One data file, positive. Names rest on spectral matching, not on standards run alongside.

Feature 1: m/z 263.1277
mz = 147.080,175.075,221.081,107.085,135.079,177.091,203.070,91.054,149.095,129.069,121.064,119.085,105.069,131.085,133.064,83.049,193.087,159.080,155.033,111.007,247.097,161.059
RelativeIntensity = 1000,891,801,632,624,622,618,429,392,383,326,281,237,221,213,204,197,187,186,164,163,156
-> Ion C15H19O4+, likely [M+H]+ of C15H18O4; structure open. tR 4.2 min.
Ranked candidates for C15H18O4 [M+H]+: CC=CC(=O)C1C(=O)OC(C)(C=CC=CCC)C1=O (0.14) | Cyclogregatin, CCC=CC=CC1(C)OC2=C(C(=O)CC(C)O2)C1=O (0.10) | not listed (0.76)
Peaks: 83.049 C5H7O+ (C10H12O3 lost) | 91.054 C7H7+ (C8H12O4 lost) | 105.069 C8H9+ (C7H10O4 lost) | 107.085 C8H11+ (C7H8O4 lost) | 111.007 C5H3O3+ (C10H16O lost) | 119.085 C9H11+ (C6H8O4 lost) | 121.064 C8H9O+ (C7H10O3 lost) | 129.069 C10H9+ (C5H10O4 lost) | 131.085 C10H11+ (C5H8O4 lost) | 133.064 C9H9O+ (C6H10O3 lost) | 135.079 C9H11O+ (C6H8O3 lost) | 147.080 C10H11O+ (C5H8O3 lost) | 149.095 C10H13O+ (C5H6O3 lost) | 155.033 C7H7O4+ (C8H12 lost) | 159.080 C11H11O+ (C4H8O3 lost) | 161.059 C10H9O2+ (C5H10O2 lost) | 175.075 C11H11O2+ (C4H8O2 lost) | 177.091 C11H13O2+ (C4H6O2 lost) | 203.070 C12H11O3+ (C3H8O lost) | 221.081 C12H13O4+ (C3H6 lost) | 247.097 C14H15O4+ (CH4 lost)

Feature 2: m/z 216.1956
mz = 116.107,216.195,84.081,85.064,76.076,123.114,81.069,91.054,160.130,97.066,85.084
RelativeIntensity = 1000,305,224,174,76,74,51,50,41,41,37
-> Ion C12H26NO2+, likely [M+H]+ of C12H25NO2; structure open. tR 0.4 min.
Ranked candidates for C12H25NO2 [M+H]+: 1-(2-methoxyethyl)-2,2,6,6-tetramethylpiperidin-4-ol, COCCN1C(C)(C)CC(O)CC1(C)C (0.46) | 1-(2-hydroxypropyl)-2,2,6,6-tetramethylpiperidin-4-ol, CC(O)CN1C(C)(C)CC(O)CC1(C)C (0.04) | not listed (0.50)
Peaks: 76.076 C3H10NO+ (C9H16O lost) | 81.069 C6H9+ (C6H17NO2 lost) | 84.081 C5H10N+ (C7H16O2 lost) | 85.064 C5H9O+ (C7H17NO lost) | 91.054 C7H7+ (C5H19NO2 lost) | 116.107 C6H14NO+ (C6H12O lost) | 216.195 C12H26NO2+ (precursor)

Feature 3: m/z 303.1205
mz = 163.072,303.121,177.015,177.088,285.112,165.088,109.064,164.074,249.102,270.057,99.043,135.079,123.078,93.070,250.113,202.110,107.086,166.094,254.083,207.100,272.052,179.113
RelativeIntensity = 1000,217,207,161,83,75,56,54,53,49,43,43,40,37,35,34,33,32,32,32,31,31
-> The ion is C15H20NaO5+. tR 3.0 min.
Peaks: 99.043 C5H7O2+ | 109.064 C7H9O+ (C8H11NaO4 lost) | 135.079 C9H11O+ (C6H9NaO4 lost) | 163.072 C8H12NaO2+ (C7H8O3 lost) | 165.088 C8H14NaO2+ (C7H6O3 lost) | 177.015 C7H6NaO4+ (C8H14O lost) | 177.088 C9H14NaO2+ (C6H6O3 lost) | 303.121 C15H20NaO5+ (precursor)

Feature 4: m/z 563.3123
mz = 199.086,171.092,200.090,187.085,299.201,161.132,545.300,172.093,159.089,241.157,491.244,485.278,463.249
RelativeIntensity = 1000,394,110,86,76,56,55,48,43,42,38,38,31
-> Level 3: C33H42N2O6 | [M+H]+ | Teraspiridole A or isomer | CC(=O)OC1CC2C(C)(C)OC(=O)C=CC2(C)C2CCC3(C)OC4(CC3C12C)c1ccccc1N1C(=O)C(C)NC14. Compound class: Naphthofurans. tR 4.5 min.
Peaks: 161.132 C12H17+ | 171.092 C11H11N2+ | 187.085 C11H11N2O+ | 199.086 C12H11N2O+ | 241.157 C17H21O+ | 299.201 C20H27O2+ | 485.278 C31H37N2O3+ (C2H6O3 lost) | 545.300 C33H41N2O5+ (H2O lost)

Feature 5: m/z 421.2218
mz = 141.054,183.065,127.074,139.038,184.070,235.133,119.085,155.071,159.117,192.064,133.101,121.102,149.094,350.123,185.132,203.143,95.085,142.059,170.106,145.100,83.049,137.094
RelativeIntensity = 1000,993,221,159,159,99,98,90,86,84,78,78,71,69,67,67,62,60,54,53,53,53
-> Ion C23H33O7+, likely [M+H]+ of C23H32O7; structure open. tR 3.4 min.
Ranked candidates for C23H32O7 [M+H]+: Norpenicyrone, COc1cc(=O)oc(C(C)(O)C=C(C)C(O)C(C)=CC2(C)OC(C)C3(C)OC23)c1C (0.06) | COc1cc(=O)oc(C(C)(O)C(O)C(C)=CC(C)=CC2(C)OC(C)C3(C)OC23)c1C (0.05) | not listed (0.89)
Peaks: 83.049 C5H7O+ | 95.085 C7H11+ | 119.085 C9H11+ | 121.102 C9H13+ | 127.074 C7H11O2+ | 133.101 C10H13+ | 139.038 C7H7O3+ | 141.054 C7H9O3+ | 145.100 C11H13+ | 155.071 C8H11O3+ | 159.117 C12H15+ | 183.065 C9H11O4+ | 185.132 C14H17+ | 203.143 C14H19O+ | 235.133 C14H19O3+ (C9H14O4 lost)

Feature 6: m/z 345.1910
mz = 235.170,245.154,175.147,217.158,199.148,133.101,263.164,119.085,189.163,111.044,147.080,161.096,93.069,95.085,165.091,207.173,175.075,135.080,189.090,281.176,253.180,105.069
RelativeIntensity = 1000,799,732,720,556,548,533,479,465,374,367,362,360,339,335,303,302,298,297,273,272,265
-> Ion C17H29O7+, likely [M+H]+ of C17H28O7; structure open. tR 3.5 min.
Ranked candidates for C17H28O7 [M+H]+: 3-hydroxytetradec-13-ene-1,3,4-tricarboxylic acid, C=CCCCCCCCCC(C(=O)O)C(O)(CCC(=O)O)C(=O)O (0.10) | O=C1CCC(C(=O)O)(C(CCCCCCCCCCO)C(=O)O)O1 (0.06) | O=C(O)CCCCCCCCCCC(=O)CC(CC(=O)O)C(=O)O (in silico) (0.03) | not listed (0.81)
Peaks: 93.069 C7H9+ | 95.085 C7H11+ | 105.069 C8H9+ | 111.044 C6H7O2+ | 119.085 C9H11+ | 133.101 C10H13+ | 135.080 C9H11O+ | 147.080 C10H11O+ (C7H18O6 lost) | 161.096 C11H13O+ (C6H16O6 lost) | 165.091 C10H13O2+ (C7H16O5 lost) | 175.075 C11H11O2+ (C6H18O5 lost) | 175.147 C13H19+ (C4H10O7 lost) | 189.090 C12H13O2+ (C5H16O5 lost) | 189.163 C14H21+ (C3H8O7 lost) | 199.148 C15H19+ (C2H10O7 lost) | 207.173 C14H23O+ (C3H6O6 lost) | 217.158 C15H21O+ (C2H8O6 lost) | 235.170 C15H23O2+ (C2H6O5 lost) | 245.154 C16H21O2+ (CH8O5 lost) | 253.180 C15H25O3+ (C2H4O4 lost) | 263.164 C16H23O3+ (CH6O4 lost)

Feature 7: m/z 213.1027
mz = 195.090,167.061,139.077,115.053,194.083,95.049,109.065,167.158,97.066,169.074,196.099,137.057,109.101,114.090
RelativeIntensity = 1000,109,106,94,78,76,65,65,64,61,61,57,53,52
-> Ion C13H13N2O+, likely [M+H]+ of C13H12N2O; structure open. tR 2.7 min.
Ranked candidates for C13H12N2O [M+H]+: Cordysinin C, CC(O)c1nccc2c1[nH]c1ccccc12 (0.13) | 2-(1H-perimidin-2-yl)ethanol, OCCC1=Nc2cccc3cccc(c23)N1 (0.04) | 2-(9H-beta-Carbolin-1-yl)ethanol, OCCc1nccc2c1[nH]c1ccccc12 (0.04) | not listed (0.79)
Peaks: 95.049 C6H7O+ (C7H6N2 lost) | 109.065 C7H9O+ (C6H4N2 lost) | 115.053 C9H7+ (C4H6N2O lost) | 195.090 C13H11N2+ (H2O lost)

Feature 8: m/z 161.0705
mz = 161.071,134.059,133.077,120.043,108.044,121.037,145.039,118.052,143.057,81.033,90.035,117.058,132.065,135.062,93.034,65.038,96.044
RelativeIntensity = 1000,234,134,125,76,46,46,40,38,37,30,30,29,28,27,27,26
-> The ion is C9H9N2O+. tR 2.6 min.
Peaks: 65.038 C5H5+ (C4H4N2O lost) | 81.033 C5H5O+ (C4H4N2 lost) | 96.044 C5H6NO+ (C4H3N lost) | 108.044 C6H6NO+ (C3H3N lost) | 118.052 C7H6N2+• | 120.043 C7H6NO+ (C2H3N lost) | 133.077 C8H9N2+ (CO lost) | 134.059 C8H8NO+ (HCN lost) | 145.039 C8H5N2O+ (CH4 lost) | 161.071 C9H9N2O+ (precursor)

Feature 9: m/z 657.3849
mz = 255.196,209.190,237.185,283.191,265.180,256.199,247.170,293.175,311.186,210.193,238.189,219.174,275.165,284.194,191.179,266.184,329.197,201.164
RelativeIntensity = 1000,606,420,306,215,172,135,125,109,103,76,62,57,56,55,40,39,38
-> The ion is C34H57O12+. tR 4.3 min.
Ranked candidates for C17H28O6 [2M+H]+: CCCCCCCCCCC(C(=O)O)C1(C(=O)O)CCC(=O)O1 (0.30) | 2-decyl-2-(5-oxooxolan-2-yl)propanedioic acid, CCCCCCCCCCC(C(=O)O)(C(=O)O)C1CCC(=O)O1 (0.04) | 2,16-dioxoheptadecanedioic acid, O=C(O)C(=O)CCCCCCCCCCCCCC(=O)C(=O)O (0.03) | not listed (0.63)
Peaks: 191.179 C14H23+ | 209.190 C14H25O+ | 219.174 C15H23O+ | 237.185 C15H25O2+ | 247.170 C16H23O2+ | 255.196 C15H27O3+ | 265.180 C16H25O3+ | 275.165 C17H23O3+ | 283.191 C16H27O4+ | 293.175 C17H25O4+

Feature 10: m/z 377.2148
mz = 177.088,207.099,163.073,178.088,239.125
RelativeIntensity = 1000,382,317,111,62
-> Level 2: C14H28N6O6 | [M+H]+ | O(C)CN(COC)c1nc(N(CO)COC)nc(N(COC)COC)n1 Stereochemistry is not determined. tR 3.3 min.
Peaks: 163.073 C6H7N6+ | 177.088 C7H9N6+ | 207.099 C8H11N6O+ (C6H18O5 lost)

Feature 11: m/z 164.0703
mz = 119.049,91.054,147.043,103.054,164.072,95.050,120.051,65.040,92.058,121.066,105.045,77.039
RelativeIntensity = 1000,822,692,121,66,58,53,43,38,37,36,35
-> The ion is C9H10NO2+. tR 1.4 min.
Peaks: 91.054 C7H7+ (C2H3NO2 lost) | 95.050 C6H7O+ (C3H3NO lost) | 103.054 C8H7+ (CH3NO2 lost) | 119.049 C8H7O+ (CH3NO lost) | 147.043 C9H7O2+ (NH3 lost) | 164.072 C9H10NO2+ (precursor)

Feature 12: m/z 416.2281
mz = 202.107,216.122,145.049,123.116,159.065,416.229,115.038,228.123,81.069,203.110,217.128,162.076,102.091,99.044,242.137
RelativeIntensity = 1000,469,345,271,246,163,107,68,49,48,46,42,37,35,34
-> Ion C20H34NO8+, likely [M+H]+ of C20H33NO8; structure open. tR 2.7 min.
Ranked candidates for C20H33NO8 [M+H]+: COC(=O)CCC(=O)OC1CC(C)(C)N(CCOC(=O)CCC(=O)O)C(C)(C)C1 (in silico) (0.21) | not listed (0.79)
Peaks: 81.069 C6H9+ | 115.038 C5H7O3+ | 123.116 C9H15+ | 145.049 C6H9O4+ | 159.065 C7H11O4+ | 162.076 C6H12NO4+ | 202.107 C9H16NO4+ | 216.122 C10H18NO4+ | 228.123 C11H18NO4+ (C9H16O4 lost) | 416.229 C20H34NO8+ (precursor)

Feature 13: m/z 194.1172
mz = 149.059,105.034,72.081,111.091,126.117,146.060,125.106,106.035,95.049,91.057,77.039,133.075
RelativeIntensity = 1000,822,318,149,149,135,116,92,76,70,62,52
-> Ion C11H16NO2+, likely [M+H]+ of C11H15NO2; structure open. Class: Benzene and substituted derivatives. tR 1.5 min.
Ranked candidates for C11H15NO2 [M+H]+: N-ethyl-N-(2-hydroxyethyl)benzamide, CCN(CCO)C(=O)c1ccccc1 (0.05) | 2-(Dimethylamino)ethyl benzoate, CN(C)CCOC(=O)c1ccccc1 (0.03) | 1-(dimethylamino)ethyl benzoate, CC(OC(=O)c1ccccc1)N(C)C (0.03) | not listed (0.89)
Peaks: 72.081 C4H10N+ (C7H6O2 lost) | 77.039 C6H5+ (C5H11NO2 lost) | 95.049 C6H7O+ (C5H9NO lost) | 105.034 C7H5O+ (C4H11NO lost) | 146.060 C9H8NO+ (C2H8O lost) | 149.059 C9H9O2+ (C2H7N lost)

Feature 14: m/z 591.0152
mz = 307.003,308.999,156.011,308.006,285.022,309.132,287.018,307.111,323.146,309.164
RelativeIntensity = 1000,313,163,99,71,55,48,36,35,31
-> The ion is C20H18Cl2N8NaO4S2+. Class: Benzene and substituted derivatives. tR 2.8 min.

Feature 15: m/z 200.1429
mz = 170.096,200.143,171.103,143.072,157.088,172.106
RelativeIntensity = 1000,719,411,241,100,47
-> Ion C14H18N+, likely [M+H]+ of C14H17N; structure open. Class: Quinolines and derivatives. tR 3.1 min.
Peaks: 143.072 C10H9N+• | 157.088 C11H11N+• | 170.096 C12H12N+ (C2H6 lost) | 171.103 C12H13N+• | 200.143 C14H18N+ (precursor)

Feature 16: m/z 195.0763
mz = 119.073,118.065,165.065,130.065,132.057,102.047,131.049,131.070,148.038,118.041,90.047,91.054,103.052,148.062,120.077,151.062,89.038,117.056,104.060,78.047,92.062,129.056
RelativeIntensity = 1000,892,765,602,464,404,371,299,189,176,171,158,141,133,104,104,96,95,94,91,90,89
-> The ion is C9H11N2O3+. tR 0.5 min.
Peaks: 89.038 C7H5+ (C2H6N2O3 lost) | 90.047 C7H6+• | 91.054 C7H7+ (C2H4N2O3 lost) | 118.041 C8H6O+• | 118.065 C8H8N+ (CH3NO3 lost) | 119.073 C8H9N+• | 148.038 C8H6NO2+ (CH5NO lost) | 148.062 C8H8N2O+• | 151.062 C8H9NO2+• | 165.065 C8H9N2O2+ (CH2O lost)

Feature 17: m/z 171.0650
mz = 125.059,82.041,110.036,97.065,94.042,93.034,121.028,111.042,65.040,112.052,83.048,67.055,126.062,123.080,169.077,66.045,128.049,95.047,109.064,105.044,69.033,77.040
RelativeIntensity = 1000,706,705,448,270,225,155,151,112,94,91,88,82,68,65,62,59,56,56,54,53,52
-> Ion C8H11O4+, likely [M+H]+ of C8H10O4; structure open. tR 2.5 min.
Ranked candidates for C8H10O4 [M+H]+: Penicillic acid, C=C(C)C(=O)C(=CC(=O)O)OC (0.47) | 5-hydroxy-4-methoxy-5-prop-1-en-2-ylfuran-2-one, C=C(C)C1(O)OC(=O)C=C1OC (0.08) | Aspersclerotiorone G, C=C(OC)C1(O)OC(=O)C=C1C (0.06) | 3-methoxy-6,6-dimethylpyran-2,5-dione, COC1=CC(=O)C(C)(C)OC1=O (0.05) | not listed (0.34)
Peaks: 67.055 C5H7+ (C3H4O4 lost) | 69.033 C4H5O+ (C4H6O3 lost) | 83.048 C5H7O+ (C3H4O3 lost) | 93.034 C6H5O+ (C2H6O3 lost) | 97.065 C6H9O+ (C2H2O3 lost) | 109.064 C7H9O+ (CH2O3 lost) | 110.036 C6H6O2+• | 121.028 C7H5O2+ (CH6O2 lost) | 125.059 C7H9O2+ (CH2O2 lost)

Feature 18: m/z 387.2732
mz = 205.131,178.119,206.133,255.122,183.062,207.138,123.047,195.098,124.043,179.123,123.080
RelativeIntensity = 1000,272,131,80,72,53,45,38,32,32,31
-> The ion is C20H36N4NaO2+. tR 3.3 min.
Peaks: 178.119 C9H17NNaO+ | 205.131 C10H18N2NaO+ (C10H18N2O lost)

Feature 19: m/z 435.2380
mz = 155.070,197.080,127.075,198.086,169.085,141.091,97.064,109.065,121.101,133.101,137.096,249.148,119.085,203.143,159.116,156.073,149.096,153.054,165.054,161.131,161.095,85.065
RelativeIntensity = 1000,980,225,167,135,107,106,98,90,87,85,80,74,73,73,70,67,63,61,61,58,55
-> Verrucosidinol, C24H34O7, [M+H]+, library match (level 2). SMILES COc1c(C)c(C(C)(O)C(O)C(C)=CC(C)=CC2(C)OC(C)C3(C)OC23)oc(=O)c1C Could also be Penicyrone B (COc1c(C)c(C(C)(O)C=C(C)C(O)C(C)=CC2(C)OC(C)C3(C)OC23)oc(=O)c1C). tR 3.6 min.
Peaks: 85.065 C5H9O+ | 97.064 C6H9O+ | 109.065 C7H9O+ | 119.085 C9H11+ | 121.101 C9H13+ | 127.075 C7H11O2+ | 133.101 C10H13+ | 137.096 C9H13O+ | 141.091 C8H13O2+ | 149.096 C10H13O+ | 153.054 C8H9O3+ | 155.070 C8H11O3+ | 159.116 C12H15+ | 161.095 C11H13O+ | 161.131 C12H17+ | 165.054 C9H9O3+ | 169.085 C9H13O3+ | 197.080 C10H13O4+ | 203.143 C14H19O+ | 249.148 C15H21O3+ (C9H14O4 lost)

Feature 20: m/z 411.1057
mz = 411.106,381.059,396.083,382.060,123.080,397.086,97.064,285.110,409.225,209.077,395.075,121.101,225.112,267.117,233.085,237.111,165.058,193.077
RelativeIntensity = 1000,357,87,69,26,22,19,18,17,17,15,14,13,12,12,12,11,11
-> Ion C20H20NaO8+, likely [M+Na]+ of C20H20O8; structure open. tR 4.2 min.
Peaks: 97.064 C6H9O+ | 209.077 C9H14NaO4+ | 381.059 C18H14NaO8+ (C2H6 lost) | 411.106 C20H20NaO8+ (precursor)

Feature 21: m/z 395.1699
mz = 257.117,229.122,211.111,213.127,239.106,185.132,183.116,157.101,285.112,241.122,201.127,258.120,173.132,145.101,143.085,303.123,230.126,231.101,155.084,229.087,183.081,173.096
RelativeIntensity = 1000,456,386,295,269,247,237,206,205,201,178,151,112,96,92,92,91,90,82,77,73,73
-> Ion C20H27O8+, likely [M+H]+ of C20H26O8; structure open. Class: Prenol lipids. tR 3.5 min.
Ranked candidates for C20H26O8 [M+H]+: C=C1CC2OC(=O)C(C)C2C(CC(=O)O)(C(=O)OC)C1CCC(C)=CC(=O)O (0.13) | pseudolaric acid B3, COC(=O)C1=CCC23CCC(C(C)(CCC(=O)O)OC2=O)C3(OC(C)=O)CC1 (0.11) | not listed (0.76)
Peaks: 143.085 C11H11+ | 145.101 C11H13+ | 155.084 C12H11+ | 157.101 C12H13+ | 173.096 C12H13O+ | 173.132 C13H17+ | 183.081 C13H11O+ | 183.116 C14H15+ | 185.132 C14H17+ | 201.127 C14H17O+ (C6H10O7 lost) | 211.111 C15H15O+ (C5H12O7 lost) | 213.127 C15H17O+ (C5H10O7 lost) | 229.122 C15H17O2+ (C5H10O6 lost) | 231.101 C14H15O3+ (C6H12O5 lost) | 241.122 C16H17O2+ (C4H10O6 lost) | 257.117 C16H17O3+ (C4H10O5 lost) | 285.112 C17H17O4+ (C3H10O4 lost) | 303.123 C17H19O5+ (C3H8O3 lost)

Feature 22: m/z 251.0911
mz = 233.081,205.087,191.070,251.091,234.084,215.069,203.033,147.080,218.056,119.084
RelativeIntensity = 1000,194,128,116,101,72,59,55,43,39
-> The ion is C13H15O5+. Class: Benzopyrans. tR 3.9 min.
Peaks: 147.080 C10H11O+ (C3H4O4 lost) | 191.070 C11H11O3+ (C2H4O2 lost) | 203.033 C11H7O4+ (C2H8O lost) | 215.069 C13H11O3+ (2 H2O lost) | 233.081 C13H13O4+ (H2O lost) | 251.091 C13H15O5+ (precursor)

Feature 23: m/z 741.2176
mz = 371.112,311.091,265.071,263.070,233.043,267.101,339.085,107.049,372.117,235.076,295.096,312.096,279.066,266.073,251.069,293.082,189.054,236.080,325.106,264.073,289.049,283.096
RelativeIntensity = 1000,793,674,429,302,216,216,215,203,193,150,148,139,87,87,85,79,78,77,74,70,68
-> The ion is C40H37O14+. tR 3.8 min.
Peaks: 107.049 C7H7O+ | 189.054 C11H9O3+ | 233.043 C12H9O5+ | 235.076 C16H11O2+ | 251.069 C16H11O3+ | 263.070 C17H11O3+ | 265.071 C13H13O6+ | 267.101 C17H15O3+ | 283.096 C17H15O4+ | 295.096 C18H15O4+ | 311.091 C18H15O5+ | 325.106 C19H17O5+ | 339.085 C19H15O6+ | 371.112 C20H19O7+

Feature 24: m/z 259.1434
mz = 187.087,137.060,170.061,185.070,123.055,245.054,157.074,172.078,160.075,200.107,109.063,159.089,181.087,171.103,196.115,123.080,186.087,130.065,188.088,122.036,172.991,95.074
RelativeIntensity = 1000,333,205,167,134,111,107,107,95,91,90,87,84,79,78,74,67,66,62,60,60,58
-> Ion C15H19N2O2+, likely [M+H]+ of C15H18N2O2; structure open. tR 0.4 min.
Peaks: 130.065 C9H8N+ (C6H11NO2 lost) | 137.060 C8H9O2+ (C7H10N2 lost) | 160.075 C10H10NO+ (C5H9NO lost) | 185.070 C11H9N2O+ (C4H10O lost) | 187.087 C11H11N2O+ (C4H8O lost) | 200.107 C13H14NO+ (C2H5NO lost)

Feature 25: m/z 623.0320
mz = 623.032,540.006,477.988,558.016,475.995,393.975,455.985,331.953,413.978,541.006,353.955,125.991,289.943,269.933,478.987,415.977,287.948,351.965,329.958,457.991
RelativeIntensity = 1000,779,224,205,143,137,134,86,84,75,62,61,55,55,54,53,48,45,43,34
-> No annotation. tR 1.3 min.

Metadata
Instrument: impact HD
Study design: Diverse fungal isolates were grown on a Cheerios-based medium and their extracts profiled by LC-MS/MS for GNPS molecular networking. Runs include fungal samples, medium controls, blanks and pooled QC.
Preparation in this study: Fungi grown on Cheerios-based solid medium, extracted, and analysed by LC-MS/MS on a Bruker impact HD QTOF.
Run details: material: fungal culture extract; run type: medium control; medium: Cheerios-based medium
Data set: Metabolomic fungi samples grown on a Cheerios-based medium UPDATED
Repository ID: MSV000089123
